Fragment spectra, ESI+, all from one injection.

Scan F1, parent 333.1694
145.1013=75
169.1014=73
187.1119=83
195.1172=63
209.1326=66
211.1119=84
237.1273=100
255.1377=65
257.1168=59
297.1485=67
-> The ion is C19H25O5+. Confidence 1.00. Observed at 3.1 min.
Fragment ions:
- 145.1013: C11H13+
- 169.1014: C13H13+
- 187.1119: C13H15O+
- 195.1172: C15H15+
- 209.1326: C16H17+
- 211.1119: C15H15O+
- 237.1273: C17H17O+
- 255.1377: C17H19O2+
- 257.1168: C16H17O3+
- 297.1485: C19H21O3+

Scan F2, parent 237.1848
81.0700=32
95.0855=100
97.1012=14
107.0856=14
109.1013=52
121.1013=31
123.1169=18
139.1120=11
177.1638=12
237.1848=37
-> Ion C15H25O2+, likely [M+H]+ of C15H24O2; structure open. Confidence 0.87. Observed at 3.2 min.
Fragment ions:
- 81.0700: C6H9+
- 95.0855: C7H11+
- 97.1012: C7H13+
- 107.0856: C8H11+
- 109.1013: C8H13+
- 121.1013: C9H13+
- 123.1169: C9H15+
- 139.1120: C9H15O+
- 177.1638: C13H21+
- 237.1848: C15H25O2+ (precursor)

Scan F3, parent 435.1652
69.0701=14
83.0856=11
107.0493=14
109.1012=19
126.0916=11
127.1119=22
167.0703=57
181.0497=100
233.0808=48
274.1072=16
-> Ion C22H27O9+, likely [M+H]+ of C22H26O9; structure open. Confidence 0.93. Observed at 3.2 min.
Chance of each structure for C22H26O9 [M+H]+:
- Ciwujiatone, COc1cc(C(=O)C2COC(c3cc(OC)c(O)c(OC)c3)C2CO)cc(OC)c1O 49%
- something else 51%
Fragment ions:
- 69.0701: C5H9+
- 83.0856: C6H11+
- 107.0493: C7H7O+
- 109.1012: C8H13+
- 127.1119: C8H15O+
- 167.0703: C9H11O3+
- 181.0497: C9H9O4+
- 233.0808: C13H13O4+

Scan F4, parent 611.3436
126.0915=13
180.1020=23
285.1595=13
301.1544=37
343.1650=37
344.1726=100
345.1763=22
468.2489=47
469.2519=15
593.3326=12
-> Ion C33H47N4O7+, likely [M+H]+ of C33H46N4O7; structure open. Class: Tetrapyrroles and derivatives. Confidence 0.97. Observed at 3.2 min.
Fragment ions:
- 126.0915: C7H12NO+
- 180.1020: C10H14NO2+
- 285.1595: C17H21N2O2+
- 301.1544: C17H21N2O3+
- 343.1650: C19H23N2O4+
- 344.1726: C19H24N2O4+•
- 468.2489: C26H34N3O5+
- 593.3326: C33H45N4O6+

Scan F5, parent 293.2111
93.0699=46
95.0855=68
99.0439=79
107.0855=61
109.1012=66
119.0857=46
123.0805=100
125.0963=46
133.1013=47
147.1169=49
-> The ion is C18H29O3+. Confidence 1.00. Observed at 3.3 min.
Fragment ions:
- 93.0699: C7H9+
- 95.0855: C7H11+
- 99.0439: C5H7O2+
- 107.0855: C8H11+
- 109.1012: C8H13+
- 119.0857: C9H11+
- 123.0805: C8H11O+
- 125.0963: C8H13O+
- 133.1013: C10H13+
- 147.1169: C11H15+

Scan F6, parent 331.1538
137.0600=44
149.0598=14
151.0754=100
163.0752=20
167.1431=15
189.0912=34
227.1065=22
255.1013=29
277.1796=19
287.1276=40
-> The ion is C19H23O5+. Confidence 1.00. Observed at 3.3 min.
Fragment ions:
- 137.0600: C8H9O2+
- 149.0598: C9H9O2+
- 151.0754: C9H11O2+
- 163.0752: C10H11O2+
- 167.1431: C11H19O+
- 189.0912: C12H13O2+
- 227.1065: C15H15O2+
- 255.1013: C16H15O3+
- 287.1276: C17H19O4+

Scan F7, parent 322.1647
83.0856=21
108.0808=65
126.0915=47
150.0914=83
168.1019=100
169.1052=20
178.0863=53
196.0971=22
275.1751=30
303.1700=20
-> Tentative composition C17H24NO5+. Confidence 0.87. Observed at 3.3 min.
Fragment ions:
- 83.0856: C6H11+
- 108.0808: C7H10N+
- 126.0915: C7H12NO+
- 150.0914: C9H12NO+
- 168.1019: C9H14NO2+
- 178.0863: C10H12NO2+
- 196.0971: C10H14NO3+

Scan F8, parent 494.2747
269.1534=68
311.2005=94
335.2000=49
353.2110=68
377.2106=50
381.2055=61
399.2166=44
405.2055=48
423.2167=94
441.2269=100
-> Tentative composition C26H40NO8+. Confidence 0.89. Observed at 3.3 min.
Fragment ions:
- 269.1534: C18H21O2+
- 311.2005: C21H27O2+
- 335.2000: C23H27O2+
- 353.2110: C23H29O3+
- 377.2106: C25H29O3+
- 381.2055: C24H29O4+
- 399.2166: C24H31O5+
- 405.2055: C26H29O4+
- 423.2167: C26H31O5+
- 441.2269: C26H33O6+

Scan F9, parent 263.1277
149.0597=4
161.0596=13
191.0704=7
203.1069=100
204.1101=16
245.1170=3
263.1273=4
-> The ion is C15H19O4+. Confidence 1.00. Observed at 3.3 min.
Fragment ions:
- 149.0597: C9H9O2+
- 161.0596: C10H9O2+
- 191.0704: C11H11O3+
- 203.1069: C13H15O2+
- 263.1273: C15H19O4+ (precursor)

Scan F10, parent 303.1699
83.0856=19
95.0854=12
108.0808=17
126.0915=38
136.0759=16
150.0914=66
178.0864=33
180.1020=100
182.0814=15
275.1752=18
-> The ion is C17H23N2O3+. Confidence 0.98. Observed at 3.3 min.
Fragment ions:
- 83.0856: C6H11+
- 95.0854: C7H11+
- 108.0808: C7H10N+
- 126.0915: C7H12NO+
- 136.0759: C8H10NO+
- 150.0914: C9H12NO+
- 178.0864: C10H12NO2+
- 180.1020: C10H14NO2+
- 182.0814: C9H12NO3+
- 275.1752: C16H23N2O2+

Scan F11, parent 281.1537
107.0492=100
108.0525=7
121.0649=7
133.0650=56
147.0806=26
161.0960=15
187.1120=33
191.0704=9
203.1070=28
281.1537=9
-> The ion is C19H21O2+. Confidence 0.98. Observed at 3.4 min.
Fragment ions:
- 107.0492: C7H7O+
- 121.0649: C8H9O+
- 133.0650: C9H9O+
- 147.0806: C10H11O+
- 161.0960: C11H13O+
- 187.1120: C13H15O+
- 203.1070: C13H15O2+
- 281.1537: C19H21O2+ (precursor)

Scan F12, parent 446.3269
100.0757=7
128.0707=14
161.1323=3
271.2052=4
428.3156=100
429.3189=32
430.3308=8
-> The ion is C27H44NO4+. Class: Steroids and steroid derivatives. Confidence 1.00. Observed at 3.5 min.
Fragment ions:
- 100.0757: C5H10NO+
- 128.0707: C6H10NO2+
- 271.2052: C19H27O+
- 428.3156: C27H42NO3+

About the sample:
Organism or sample type: Homo sapiens
Instrument: Q Exactive
Study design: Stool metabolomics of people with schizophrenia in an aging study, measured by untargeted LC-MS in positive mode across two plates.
Clinical group: schizophrenia
Material: stool
Method: positive mode, Q Exactive
Study: Schizophrenia and aging study
